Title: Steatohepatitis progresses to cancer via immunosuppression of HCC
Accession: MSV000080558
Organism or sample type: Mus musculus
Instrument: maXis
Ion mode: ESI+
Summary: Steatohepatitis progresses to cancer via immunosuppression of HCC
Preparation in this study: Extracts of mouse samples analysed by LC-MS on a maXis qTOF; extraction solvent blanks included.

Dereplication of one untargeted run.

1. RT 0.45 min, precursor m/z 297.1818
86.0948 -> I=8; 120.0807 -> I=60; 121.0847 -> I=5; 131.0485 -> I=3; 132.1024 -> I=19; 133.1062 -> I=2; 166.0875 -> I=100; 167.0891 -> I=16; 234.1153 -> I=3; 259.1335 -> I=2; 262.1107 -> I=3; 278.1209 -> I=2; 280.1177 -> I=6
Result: Composition C15H25N2O4+; not identified further. Class: Carboxylic acids and derivatives. Confidence 0.99.
Peak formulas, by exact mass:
- 120.0807: C8H10N+
- 132.1024: C6H14NO2+
- 166.0875: C9H12NO2+

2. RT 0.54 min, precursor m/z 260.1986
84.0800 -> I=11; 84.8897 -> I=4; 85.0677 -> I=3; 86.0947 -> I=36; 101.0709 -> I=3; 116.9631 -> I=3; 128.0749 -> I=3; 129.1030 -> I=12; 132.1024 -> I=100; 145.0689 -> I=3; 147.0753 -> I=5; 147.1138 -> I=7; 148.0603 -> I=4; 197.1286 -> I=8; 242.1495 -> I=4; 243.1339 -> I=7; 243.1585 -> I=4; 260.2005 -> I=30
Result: Likely formula C12H25N3O3 ([M+H]+, ion C12H26N3O3+). Class: Carboxylic acids and derivatives. Confidence 0.94.
Peak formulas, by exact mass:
- 84.0800: C5H10N+
- 129.1030: C6H13N2O+
- 132.1024: C6H14NO2+
- 147.1138: C6H15N2O2+
- 197.1286: C10H17N2O2+ loss of C2H9NO
- 260.2005: precursor

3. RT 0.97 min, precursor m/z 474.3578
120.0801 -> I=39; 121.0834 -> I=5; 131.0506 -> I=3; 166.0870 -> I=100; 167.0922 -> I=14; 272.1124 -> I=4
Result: Composition C29H48NO4+; not identified further. Class: Carboxylic acids and derivatives. Confidence 0.90.
Peak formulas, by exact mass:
- 120.0801: C8H10N+
- 166.0870: C9H12NO2+

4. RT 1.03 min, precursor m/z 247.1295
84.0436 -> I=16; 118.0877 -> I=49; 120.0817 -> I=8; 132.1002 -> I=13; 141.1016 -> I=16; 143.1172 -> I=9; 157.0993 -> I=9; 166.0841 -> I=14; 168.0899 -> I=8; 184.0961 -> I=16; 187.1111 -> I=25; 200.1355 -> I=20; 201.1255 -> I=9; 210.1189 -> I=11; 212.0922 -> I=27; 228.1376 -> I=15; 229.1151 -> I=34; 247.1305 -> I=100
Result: Likely formula C10H18N2O5 ([M+H]+, ion C10H19N2O5+). Class: Carboxylic acids and derivatives. Confidence 0.91.
Chance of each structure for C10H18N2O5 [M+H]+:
- gamma-glutamylvaline, CC(C)C(NC(=O)CCC(N)C(=O)O)C(=O)O (0.14)
- not listed (0.86)
Peak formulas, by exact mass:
- 84.0436: C4H6NO+
- 118.0877: C5H12NO2+
- 120.0817: C8H10N+
- 141.1016: C7H13N2O+
- 143.1172: C7H15N2O+
- 184.0961: C9H14NO3+ loss of CH5NO2
- 201.1255: C9H17N2O3+ loss of CH2O2
- 212.0922: C10H14NO4+ loss of H2O + NH3
- 247.1305: precursor

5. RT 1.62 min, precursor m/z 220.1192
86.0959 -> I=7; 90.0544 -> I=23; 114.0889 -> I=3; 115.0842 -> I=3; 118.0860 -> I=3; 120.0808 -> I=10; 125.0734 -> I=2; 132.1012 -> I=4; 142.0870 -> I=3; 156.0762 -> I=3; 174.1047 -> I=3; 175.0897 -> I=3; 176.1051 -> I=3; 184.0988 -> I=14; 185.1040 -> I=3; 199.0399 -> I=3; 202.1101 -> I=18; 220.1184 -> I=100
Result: Composition C9H18NO5+; not identified further. Confidence 0.96.
Chance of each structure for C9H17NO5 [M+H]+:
- pantothenic acid, CC(C)(CO)C(O)C(=O)NCCC(=O)O (0.35)
- Hyacinthacine c4, CC1C(O)C(O)C2C(O)C(O)C(CO)N12 (0.05)
- not listed (0.60)
Peak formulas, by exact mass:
- 86.0959: C5H12N+
- 90.0544: C3H8NO2+
- 118.0860: C5H12NO2+
- 120.0808: C8H10N+
- 132.1012: C6H14NO2+ loss of C3H4O3
- 142.0870: C7H12NO2+ loss of C2H6O3
- 184.0988: C9H14NO3+ loss of 2 H2O
- 220.1184: precursor

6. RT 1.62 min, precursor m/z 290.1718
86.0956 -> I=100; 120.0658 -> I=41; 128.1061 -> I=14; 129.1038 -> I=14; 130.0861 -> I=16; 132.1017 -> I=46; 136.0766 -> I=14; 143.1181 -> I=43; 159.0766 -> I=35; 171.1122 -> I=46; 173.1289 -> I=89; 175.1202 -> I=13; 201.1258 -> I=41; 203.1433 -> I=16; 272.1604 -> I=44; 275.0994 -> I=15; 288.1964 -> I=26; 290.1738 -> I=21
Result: Likely formula C12H23N3O5 ([M+H]+, ion C12H24N3O5+). Confidence 0.94.
Peak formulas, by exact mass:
- 86.0956: C5H12N+
- 120.0658: C4H10NO3+
- 128.1061: C7H14NO+
- 129.1038: C6H13N2O+
- 130.0861: C6H12NO2+
- 132.1017: C6H14NO2+
- 136.0766: C8H10NO+
- 143.1181: C7H15N2O+
- 159.0766: C6H11N2O3+
- 171.1122: C8H15N2O2+
- 173.1289: C8H17N2O2+
- 272.1604: C12H22N3O4+ loss of H2O
- 290.1738: precursor

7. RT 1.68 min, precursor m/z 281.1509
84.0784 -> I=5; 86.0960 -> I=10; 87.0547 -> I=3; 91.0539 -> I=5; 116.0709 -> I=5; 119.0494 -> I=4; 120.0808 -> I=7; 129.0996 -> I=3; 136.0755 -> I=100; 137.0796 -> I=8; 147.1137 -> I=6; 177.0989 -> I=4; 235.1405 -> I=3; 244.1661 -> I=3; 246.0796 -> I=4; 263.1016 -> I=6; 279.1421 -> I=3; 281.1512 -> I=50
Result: [M+H]+ of C14H20N2O4. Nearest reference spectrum Tyrosyl-Valine, CC(C)C(NC(=O)C(N)Cc1ccc(O)cc1)C(=O)O; the fit is partial, so an isomer is as likely. (Organic acids and derivatives > Carboxylic acids and derivatives).
Peak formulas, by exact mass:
- 86.0960: C5H12N+
- 91.0539: C7H7+
- 116.0709: C5H10NO2+
- 119.0494: C8H7O+
- 120.0808: C8H10N+
- 136.0755: C8H10NO+
- 147.1137: C6H15N2O2+
- 281.1512: precursor

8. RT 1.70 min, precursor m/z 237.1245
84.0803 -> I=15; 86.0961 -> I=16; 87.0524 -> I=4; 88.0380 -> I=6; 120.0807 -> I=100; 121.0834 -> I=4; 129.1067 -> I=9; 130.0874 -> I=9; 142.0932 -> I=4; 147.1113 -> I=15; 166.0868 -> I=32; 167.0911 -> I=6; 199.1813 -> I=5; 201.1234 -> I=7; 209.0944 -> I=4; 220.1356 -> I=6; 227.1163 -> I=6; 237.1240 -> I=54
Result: Likely formula C12H16N2O3 ([M+H]+, ion C12H17N2O3+). Class: Carboxylic acids and derivatives. Confidence 0.94.
Peak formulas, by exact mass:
- 84.0803: C5H10N+
- 86.0961: C5H12N+
- 120.0807: C8H10N+
- 130.0874: C6H12NO2+
- 166.0868: C9H12NO2+ loss of C3H5NO
- 237.1240: precursor

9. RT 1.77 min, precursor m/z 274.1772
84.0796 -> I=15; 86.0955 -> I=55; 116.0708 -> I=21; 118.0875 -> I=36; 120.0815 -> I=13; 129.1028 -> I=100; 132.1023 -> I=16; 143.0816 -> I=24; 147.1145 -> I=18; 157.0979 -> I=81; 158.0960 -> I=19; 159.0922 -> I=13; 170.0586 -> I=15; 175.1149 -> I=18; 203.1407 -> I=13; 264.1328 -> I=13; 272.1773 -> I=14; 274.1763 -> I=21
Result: Likely formula C12H23N3O4 ([M+H]+, ion C12H24N3O4+). Confidence 0.97.
Peak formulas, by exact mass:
- 84.0796: C5H10N+
- 86.0955: C5H12N+
- 116.0708: C5H10NO2+
- 118.0875: C5H12NO2+
- 120.0815: C8H10N+
- 129.1028: C6H13N2O+
- 132.1023: C6H14NO2+
- 143.0816: C6H11N2O2+
- 147.1145: C6H15N2O2+
- 157.0979: C7H13N2O2+
- 158.0960: C11H12N+
- 159.0922: C10H11N2+
- 203.1407: C9H19N2O3+ loss of C3H5NO
- 274.1763: precursor

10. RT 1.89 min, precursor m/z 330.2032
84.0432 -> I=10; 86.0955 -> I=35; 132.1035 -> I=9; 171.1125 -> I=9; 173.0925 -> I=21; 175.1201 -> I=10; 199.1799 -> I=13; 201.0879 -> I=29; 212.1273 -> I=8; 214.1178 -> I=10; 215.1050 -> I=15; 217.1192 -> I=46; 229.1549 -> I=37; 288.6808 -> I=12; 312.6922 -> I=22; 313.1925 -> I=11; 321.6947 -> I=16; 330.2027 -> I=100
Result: Likely formula C15H27N3O5 ([M+H]+, ion C15H28N3O5+). Confidence 0.91.
Peak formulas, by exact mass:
- 84.0432: C4H6NO+
- 86.0955: C5H12N+
- 132.1035: C6H14NO2+
- 171.1125: C8H15N2O2+
- 173.0925: C7H13N2O3+
- 199.1799: C11H23N2O+
- 201.0879: C8H13N2O4+
- 212.1273: C11H18NO3+
- 214.1178: C9H16N3O3+
- 215.1050: C9H15N2O4+
- 217.1192: C9H17N2O4+
- 229.1549: C11H21N2O3+
- 330.2027: precursor

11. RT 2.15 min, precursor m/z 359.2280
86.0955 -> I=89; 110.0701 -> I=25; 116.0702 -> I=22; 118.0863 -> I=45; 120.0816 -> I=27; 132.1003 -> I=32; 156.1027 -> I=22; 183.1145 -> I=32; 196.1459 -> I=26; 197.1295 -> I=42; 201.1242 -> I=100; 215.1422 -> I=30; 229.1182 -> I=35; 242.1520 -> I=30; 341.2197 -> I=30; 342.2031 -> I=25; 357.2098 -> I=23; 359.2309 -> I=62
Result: Likely formula C16H30N4O5 ([M+H]+, ion C16H31N4O5+). Confidence 0.93.
Peak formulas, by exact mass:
- 86.0955: C5H12N+
- 116.0702: C5H10NO2+
- 118.0863: C5H12NO2+
- 120.0816: C8H10N+
- 156.1027: C8H14NO2+
- 183.1145: C9H15N2O2+
- 196.1459: C10H18N3O+
- 197.1295: C10H17N2O2+
- 201.1242: C9H17N2O3+
- 229.1182: C10H17N2O4+
- 341.2197: C16H29N4O4+ loss of H2O
- 342.2031: C16H28N3O5+ loss of NH3
- 359.2309: precursor

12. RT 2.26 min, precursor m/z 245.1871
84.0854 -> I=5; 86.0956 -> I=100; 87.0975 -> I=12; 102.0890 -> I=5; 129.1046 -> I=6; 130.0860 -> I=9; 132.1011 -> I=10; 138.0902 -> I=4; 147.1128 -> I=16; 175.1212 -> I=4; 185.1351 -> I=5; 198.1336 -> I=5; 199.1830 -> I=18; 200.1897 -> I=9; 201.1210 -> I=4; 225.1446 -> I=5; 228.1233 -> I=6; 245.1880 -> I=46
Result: Likely formula C12H24N2O3 ([M+H]+, ion C12H25N2O3+). Confidence 0.90.
Chance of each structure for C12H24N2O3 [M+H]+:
- Leucylleucine, CC(C)CC(N)C(=O)NC(CC(C)C)C(=O)O (0.10)
- H-Leu-Ile-OH, CCC(C)C(NC(=O)C(N)CC(C)C)C(=O)O (0.07)
- not listed (0.83)
Peak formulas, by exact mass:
- 86.0956: C5H12N+
- 130.0860: C6H12NO2+
- 132.1011: C6H14NO2+
- 147.1128: C6H15N2O2+ loss of C6H10O
- 245.1880: precursor

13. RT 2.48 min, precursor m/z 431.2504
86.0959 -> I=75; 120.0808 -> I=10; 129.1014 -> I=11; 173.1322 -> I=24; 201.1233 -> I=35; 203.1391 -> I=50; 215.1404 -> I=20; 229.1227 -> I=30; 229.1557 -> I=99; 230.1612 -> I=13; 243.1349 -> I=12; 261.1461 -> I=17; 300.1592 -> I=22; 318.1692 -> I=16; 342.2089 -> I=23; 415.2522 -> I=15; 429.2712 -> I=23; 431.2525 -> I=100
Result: Likely formula C19H34N4O7 ([M+H]+, ion C19H35N4O7+). Confidence 0.96.
Peak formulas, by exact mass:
- 86.0959: C5H12N+
- 120.0808: C8H10N+
- 129.1014: C6H13N2O+
- 173.1322: C13H17+
- 201.1233: C9H17N2O3+
- 203.1391: C9H19N2O3+
- 215.1404: C10H19N2O3+
- 229.1227: C15H17O2+
- 229.1557: C11H21N2O3+
- 243.1349: C11H19N2O4+
- 261.1461: C11H21N2O5+
- 300.1592: C18H22NO3+
- 431.2525: precursor

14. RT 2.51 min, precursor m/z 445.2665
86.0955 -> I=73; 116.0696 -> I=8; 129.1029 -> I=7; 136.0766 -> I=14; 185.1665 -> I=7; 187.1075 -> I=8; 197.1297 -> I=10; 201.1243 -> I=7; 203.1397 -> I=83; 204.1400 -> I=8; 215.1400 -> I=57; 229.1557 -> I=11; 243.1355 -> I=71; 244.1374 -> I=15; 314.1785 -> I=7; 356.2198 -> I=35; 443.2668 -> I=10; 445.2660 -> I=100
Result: Likely formula C20H36N4O7 ([M+H]+, ion C20H37N4O7+). Confidence 0.97.
Peak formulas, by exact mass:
- 86.0955: C5H12N+
- 129.1029: C6H13N2O+
- 136.0766: C8H10NO+
- 185.1665: C10H21N2O+
- 187.1075: C8H15N2O3+
- 197.1297: C10H17N2O2+
- 201.1243: C9H17N2O3+
- 203.1397: C9H19N2O3+
- 204.1400: C13H18NO+
- 215.1400: C10H19N2O3+
- 229.1557: C11H21N2O3+
- 243.1355: C11H19N2O4+
- 314.1785: C19H24NO3+
- 356.2198: C17H30N3O5+ loss of C3H7NO2
- 445.2660: precursor

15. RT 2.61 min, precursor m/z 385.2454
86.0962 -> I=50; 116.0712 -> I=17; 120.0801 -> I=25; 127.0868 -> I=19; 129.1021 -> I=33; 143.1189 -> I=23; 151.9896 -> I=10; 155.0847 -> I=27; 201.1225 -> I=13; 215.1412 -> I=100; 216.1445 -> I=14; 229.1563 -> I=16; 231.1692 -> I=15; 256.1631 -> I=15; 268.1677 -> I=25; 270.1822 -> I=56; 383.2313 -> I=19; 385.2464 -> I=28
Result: Likely formula C18H32N4O5 ([M+H]+, ion C18H33N4O5+). Confidence 0.93.
Peak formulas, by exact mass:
- 86.0962: C5H12N+
- 116.0712: C5H10NO2+
- 120.0801: C8H10N+
- 127.0868: C6H11N2O+
- 129.1021: C6H13N2O+
- 143.1189: C7H15N2O+
- 155.0847: C12H11+
- 201.1225: C9H17N2O3+
- 215.1412: C10H19N2O3+
- 229.1563: C11H21N2O3+
- 231.1692: C11H23N2O3+
- 270.1822: C13H24N3O3+
- 385.2464: precursor

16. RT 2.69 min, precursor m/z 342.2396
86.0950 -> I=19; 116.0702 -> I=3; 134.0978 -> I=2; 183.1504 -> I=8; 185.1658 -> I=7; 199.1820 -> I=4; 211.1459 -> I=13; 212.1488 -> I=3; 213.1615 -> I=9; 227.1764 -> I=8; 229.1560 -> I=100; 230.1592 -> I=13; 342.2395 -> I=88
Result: diprotin A, CCC(C)C(N)C(=O)N1CCCC1C(=O)NC(C(=O)O)C(C)CC or a close isomer (C17H31N3O4, [M+H]+). Class: Carboxylic acids and derivatives. Confidence 0.95.
Chance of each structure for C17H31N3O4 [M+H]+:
- diprotin A, CCC(C)C(N)C(=O)N1CCCC1C(=O)NC(C(=O)O)C(C)CC (0.19)
- Leu-Pro-Ile, CCC(C)C(NC(=O)C1CCCN1C(=O)C(N)CC(C)C)C(=O)O (0.07)
- Ile-Pro-Leu, CCC(C)C(N)C(=O)N1CCCC1C(=O)NC(CC(C)C)C(=O)O (0.06)
- Leu-Pro-Leu, CC(C)CC(N)C(=O)N1CCCC1C(=O)NC(CC(C)C)C(=O)O (0.05)
- not listed (0.63)
Peak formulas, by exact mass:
- 183.1504: C10H19N2O+
- 185.1658: C10H21N2O+
- 199.1820: C11H23N2O+
- 211.1459: C11H19N2O2+
- 213.1615: C11H21N2O2+
- 227.1764: C12H23N2O2+
- 229.1560: C11H21N2O3+
- 342.2395: precursor

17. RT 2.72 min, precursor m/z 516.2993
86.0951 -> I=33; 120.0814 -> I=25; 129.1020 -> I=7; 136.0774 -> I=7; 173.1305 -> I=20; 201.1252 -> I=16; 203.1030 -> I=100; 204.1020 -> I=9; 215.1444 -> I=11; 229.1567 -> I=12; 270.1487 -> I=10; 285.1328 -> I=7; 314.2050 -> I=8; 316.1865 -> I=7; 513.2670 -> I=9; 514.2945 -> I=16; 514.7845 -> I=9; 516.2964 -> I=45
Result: Likely formula C23H41N5O8 ([M+H]+, ion C23H42N5O8+). Class: Polypeptides. Confidence 0.93.
Peak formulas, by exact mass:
- 120.0814: C8H10N+
- 129.1020: C6H13N2O+
- 136.0774: C8H10NO+
- 173.1305: C8H17N2O2+
- 201.1252: C9H17N2O3+
- 203.1030: C8H15N2O4+
- 204.1020: C12H14NO2+
- 215.1444: C15H19O+
- 229.1567: C11H21N2O3+
- 270.1487: C17H20NO2+
- 285.1328: C14H21O6+
- 314.2050: C10H28N5O6+
- 316.1865: C14H26N3O5+

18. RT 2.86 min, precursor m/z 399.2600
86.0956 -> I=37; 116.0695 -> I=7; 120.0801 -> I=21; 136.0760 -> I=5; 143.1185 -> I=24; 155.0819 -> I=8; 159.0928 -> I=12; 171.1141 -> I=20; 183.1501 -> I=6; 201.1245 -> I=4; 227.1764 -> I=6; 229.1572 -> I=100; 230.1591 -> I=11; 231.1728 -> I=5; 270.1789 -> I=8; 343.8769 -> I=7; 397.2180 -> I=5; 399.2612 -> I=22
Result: Likely formula C19H34N4O5 ([M+H]+, ion C19H35N4O5+). Confidence 0.90.
Peak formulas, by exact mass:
- 86.0956: C5H12N+
- 120.0801: C8H10N+
- 136.0760: C8H10NO+
- 143.1185: C7H15N2O+
- 155.0819: C7H11N2O2+
- 159.0928: C10H11N2+
- 171.1141: C8H15N2O2+
- 183.1501: C10H19N2O+
- 201.1245: C9H17N2O3+
- 227.1764: C12H23N2O2+
- 229.1572: C11H21N2O3+
- 231.1728: C11H23N2O3+
- 399.2612: precursor

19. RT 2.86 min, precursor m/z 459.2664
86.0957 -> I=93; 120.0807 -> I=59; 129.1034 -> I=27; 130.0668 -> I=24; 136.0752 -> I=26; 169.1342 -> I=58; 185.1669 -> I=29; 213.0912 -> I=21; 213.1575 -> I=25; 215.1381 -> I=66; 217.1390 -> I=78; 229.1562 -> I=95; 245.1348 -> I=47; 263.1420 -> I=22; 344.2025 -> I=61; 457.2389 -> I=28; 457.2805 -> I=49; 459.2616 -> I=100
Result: Likely formula C21H38N4O5S ([M+H]+, ion C21H39N4O5S+). Confidence 0.93.
Peak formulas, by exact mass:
- 86.0957: C5H12N+
- 120.0807: C8H10N+
- 129.1034: C6H13N2O+
- 130.0668: C9H8N+
- 136.0752: C8H10NO+
- 169.1342: C9H17N2O+
- 185.1669: C10H21N2O+
- 215.1381: C10H19N2O3+
- 217.1390: C10H21N2OS+
- 229.1562: C11H21N2O3+
- 344.2025: C16H30N3O3S+
- 459.2616: precursor

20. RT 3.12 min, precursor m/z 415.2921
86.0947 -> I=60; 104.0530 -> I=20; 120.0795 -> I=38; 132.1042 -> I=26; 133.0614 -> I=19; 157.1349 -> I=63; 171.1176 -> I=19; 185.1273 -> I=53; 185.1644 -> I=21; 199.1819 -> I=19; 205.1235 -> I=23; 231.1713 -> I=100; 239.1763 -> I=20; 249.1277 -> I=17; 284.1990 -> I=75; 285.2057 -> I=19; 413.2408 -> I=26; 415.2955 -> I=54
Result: Likely formula C20H38N4O5 ([M+H]+, ion C20H39N4O5+). Class: Polypeptides. Confidence 0.92.
Peak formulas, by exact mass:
- 133.0614: C4H9N2O3+
- 157.1349: C8H17N2O+
- 171.1176: C13H15+
- 185.1273: C9H17N2O2+
- 185.1644: C10H21N2O+
- 199.1819: C11H23N2O+
- 205.1235: C13H17O2+
- 231.1713: C11H23N2O3+
- 239.1763: C13H23N2O2+
- 284.1990: C14H26N3O3+
- 415.2955: precursor

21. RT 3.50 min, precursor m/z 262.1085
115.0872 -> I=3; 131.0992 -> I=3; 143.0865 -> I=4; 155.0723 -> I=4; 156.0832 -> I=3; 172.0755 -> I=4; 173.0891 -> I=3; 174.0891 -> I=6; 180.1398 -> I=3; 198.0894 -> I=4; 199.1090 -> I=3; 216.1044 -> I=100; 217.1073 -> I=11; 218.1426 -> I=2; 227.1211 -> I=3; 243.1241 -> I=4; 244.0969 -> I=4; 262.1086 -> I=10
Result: Likely formula C14H15NO4 ([M+H]+, ion C14H16NO4+). Confidence 0.90.
Peak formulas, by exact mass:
- 172.0755: C11H10NO+ loss of C3H6O3
- 216.1044: C13H14NO2+ loss of CH2O2
- 262.1086: precursor

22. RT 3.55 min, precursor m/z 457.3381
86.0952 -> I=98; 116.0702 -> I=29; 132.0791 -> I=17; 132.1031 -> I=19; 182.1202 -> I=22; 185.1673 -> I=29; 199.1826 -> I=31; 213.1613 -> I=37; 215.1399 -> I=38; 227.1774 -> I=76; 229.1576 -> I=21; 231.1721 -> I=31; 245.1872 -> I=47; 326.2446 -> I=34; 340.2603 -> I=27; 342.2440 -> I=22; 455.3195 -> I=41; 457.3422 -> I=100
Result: Likely formula C23H44N4O5 ([M+H]+, ion C23H45N4O5+). Confidence 0.93.
Peak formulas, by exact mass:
- 86.0952: C5H12N+
- 116.0702: C5H10NO2+
- 132.1031: C6H14NO2+
- 199.1826: C11H23N2O+
- 213.1613: C11H21N2O2+
- 215.1399: C10H19N2O3+
- 227.1774: C12H23N2O2+
- 231.1721: C11H23N2O3+
- 245.1872: C12H25N2O3+
- 326.2446: C17H32N3O3+
- 340.2603: C18H34N3O3+
- 342.2440: C22H32NO2+
- 457.3422: precursor

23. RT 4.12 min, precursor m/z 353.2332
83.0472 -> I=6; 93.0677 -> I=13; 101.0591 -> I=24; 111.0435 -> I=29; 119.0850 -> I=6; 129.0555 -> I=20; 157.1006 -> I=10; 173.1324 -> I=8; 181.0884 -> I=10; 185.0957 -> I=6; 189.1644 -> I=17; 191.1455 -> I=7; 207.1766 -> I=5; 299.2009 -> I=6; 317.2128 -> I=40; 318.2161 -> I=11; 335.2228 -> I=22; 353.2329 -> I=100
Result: Composition C20H33O5+; not identified further. Confidence 1.00.
Peak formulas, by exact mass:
- 101.0591: C5H9O2+
- 111.0435: C6H7O2+
- 119.0850: C9H11+
- 129.0555: C6H9O3+
- 157.1006: C12H13+
- 173.1324: C13H17+
- 185.0957: C13H13O+
- 189.1644: C14H21+
- 207.1766: C14H23O+
- 299.2009: C20H27O2+ loss of 3 H2O
- 317.2128: C20H29O3+ loss of 2 H2O
- 335.2228: C20H31O4+ loss of H2O
- 353.2329: precursor

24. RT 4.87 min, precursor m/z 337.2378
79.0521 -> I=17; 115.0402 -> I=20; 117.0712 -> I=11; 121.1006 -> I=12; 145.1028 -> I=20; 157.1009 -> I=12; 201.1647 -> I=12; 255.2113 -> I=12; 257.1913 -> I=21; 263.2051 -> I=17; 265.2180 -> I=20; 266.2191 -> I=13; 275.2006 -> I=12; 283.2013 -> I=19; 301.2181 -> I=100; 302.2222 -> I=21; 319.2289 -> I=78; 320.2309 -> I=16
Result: Composition C20H33O4+; not identified further. Confidence 1.00.
Chance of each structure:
- dinoprost, CCCCCC(O)C=CC1C(O)CC(O)C1CC=CCCCC(=O)O as [M+H-H2O]+ (0.30)
- Prostaglandin F2-alpha 1,9-lactone, CCCCCC(O)C=CC1C(O)CC2OC(=O)CCCC=CCC21 as [M+H]+ (0.15)
- Prostaglandin F2-alpha 1,11-lactone, CCCCCC(O)C=CC1C2CC(O)C1CC=CCCCC(=O)O2 as [M+H]+ (0.10)
- 5-F2c-IsoP, CCCCCC=CCC1C(O)CC(O)C1C=CC(O)CCCC(=O)O as [M+H-H2O]+ (0.05)
- CCCCCC(O)C=CC1C(O)CC2OC(=CCCCC=O)CC21 as [M+H]+ (0.05)
- not listed (0.35)
Peak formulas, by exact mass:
- 115.0402: C5H7O3+
- 117.0712: C9H9+
- 121.1006: C9H13+
- 145.1028: C11H13+
- 157.1009: C12H13+
- 201.1647: C15H21+
- 255.2113: C19H27+ loss of CH6O4
- 257.1913: C18H25O+ loss of C2H8O3
- 265.2180: C17H29O2+ loss of C3H4O2
- 275.2006: C18H27O2+ loss of C2H6O2
- 301.2181: C20H29O2+ loss of 2 H2O
- 319.2289: C20H31O3+ loss of H2O

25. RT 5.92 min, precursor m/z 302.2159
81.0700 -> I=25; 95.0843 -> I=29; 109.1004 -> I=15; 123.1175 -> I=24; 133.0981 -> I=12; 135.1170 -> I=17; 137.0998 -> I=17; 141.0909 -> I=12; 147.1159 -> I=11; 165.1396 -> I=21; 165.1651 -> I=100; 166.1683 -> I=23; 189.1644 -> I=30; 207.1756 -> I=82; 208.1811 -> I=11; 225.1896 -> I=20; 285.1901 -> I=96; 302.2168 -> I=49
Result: Composition C16H32NO2S+; not identified further. Confidence 0.97.
Peak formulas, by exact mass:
- 81.0700: C6H9+
- 109.1004: C8H13+
- 123.1175: C9H15+
- 135.1170: C10H15+
- 141.0909: C8H13O2+
- 147.1159: C11H15+
- 165.1651: C12H21+
- 189.1644: C14H21+
- 207.1756: C14H23O+ loss of C2H9NOS
- 285.1901: C16H29O2S+ loss of NH3
- 302.2168: precursor

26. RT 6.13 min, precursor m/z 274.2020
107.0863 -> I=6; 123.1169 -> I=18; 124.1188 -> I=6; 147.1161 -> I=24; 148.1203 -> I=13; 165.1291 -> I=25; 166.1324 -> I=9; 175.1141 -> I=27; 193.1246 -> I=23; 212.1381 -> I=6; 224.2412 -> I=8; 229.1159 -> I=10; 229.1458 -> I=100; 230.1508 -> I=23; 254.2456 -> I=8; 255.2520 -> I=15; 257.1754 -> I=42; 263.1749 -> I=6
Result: Likely formula C14H24O4 ([M+NH4]+, ion C14H28NO4+). Confidence 0.94.
Chance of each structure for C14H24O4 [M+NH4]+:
- CCOC(=O)CCCCCCCC1CCC(=O)O1 (in silico) (0.19)
- ethyl 5-heptyl-2-oxooxolane-3-carboxylate, CCCCCCCC1CC(C(=O)OCC)C(=O)O1 (0.07)
- not listed (0.74)
Peak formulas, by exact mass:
- 107.0863: C8H11+
- 123.1169: C9H15+
- 147.1161: C11H15+
- 165.1291: C11H17O+
- 193.1246: C12H17O2+ loss of C2H11NO2
- 229.1458: C12H21O4+ loss of C2H7N
- 257.1754: C14H25O4+ loss of NH3

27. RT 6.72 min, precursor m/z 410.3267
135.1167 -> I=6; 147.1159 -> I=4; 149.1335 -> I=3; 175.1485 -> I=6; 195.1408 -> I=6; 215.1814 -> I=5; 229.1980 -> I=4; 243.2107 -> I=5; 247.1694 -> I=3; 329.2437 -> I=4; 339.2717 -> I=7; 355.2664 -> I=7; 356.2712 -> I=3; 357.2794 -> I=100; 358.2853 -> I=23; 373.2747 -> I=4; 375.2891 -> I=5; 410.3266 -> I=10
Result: Tentative: Deoxycholic acid (C24H40O4, [M+NH4]+), C(=O)(O)CCC(C)C1CCC2C3CCC4CC(O)CCC4(C)C3CC(O)C12C, or a close isomer. The spectrum does not separate it from ChenoDeoxyCholic acid (CC(CCC(=O)O)C1CCC2C3C(O)CC4CC(O)CCC4(C)C3CCC12C).
Peak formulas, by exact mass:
- 135.1167: C10H15+
- 147.1159: C11H15+
- 149.1335: C11H17+
- 175.1485: C13H19+
- 215.1814: C16H23+
- 339.2717: C24H35O+ loss of H9NO3
- 357.2794: C24H37O2+ loss of 2 H2O + NH3
- 375.2891: C24H39O3+ loss of H2O + NH3
- 410.3266: precursor

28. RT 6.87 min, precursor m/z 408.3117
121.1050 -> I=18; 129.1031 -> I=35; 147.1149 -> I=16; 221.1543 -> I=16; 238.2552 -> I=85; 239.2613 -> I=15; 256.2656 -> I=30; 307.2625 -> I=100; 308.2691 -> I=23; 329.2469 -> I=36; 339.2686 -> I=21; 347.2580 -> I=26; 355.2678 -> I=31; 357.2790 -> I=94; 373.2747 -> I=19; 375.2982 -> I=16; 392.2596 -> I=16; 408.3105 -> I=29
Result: Composition C24H42NO4+; not identified further. Confidence 1.00.
Peak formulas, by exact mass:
- 221.1543: C14H21O2+
- 238.2552: C16H32N+
- 256.2656: C16H34NO+
- 307.2625: C20H35O2+
- 329.2469: C22H33O2+ loss of C2H9NO2
- 347.2580: C22H35O3+ loss of C2H7NO
- 373.2747: C24H37O3+ loss of H2O + NH3
- 408.3105: precursor

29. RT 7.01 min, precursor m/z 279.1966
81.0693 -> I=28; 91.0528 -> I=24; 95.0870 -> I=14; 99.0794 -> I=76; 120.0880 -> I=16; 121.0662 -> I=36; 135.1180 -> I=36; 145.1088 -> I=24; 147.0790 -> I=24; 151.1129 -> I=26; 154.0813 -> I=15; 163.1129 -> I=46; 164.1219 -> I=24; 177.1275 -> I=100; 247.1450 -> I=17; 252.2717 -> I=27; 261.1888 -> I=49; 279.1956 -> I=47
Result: Composition C17H27O3+; not identified further. Confidence 0.96.
Peak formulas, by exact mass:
- 81.0693: C6H9+
- 95.0870: C7H11+
- 99.0794: C6H11O+
- 121.0662: C8H9O+
- 135.1180: C10H15+
- 151.1129: C10H15O+
- 163.1129: C11H15O+
- 177.1275: C12H17O+
- 279.1956: precursor
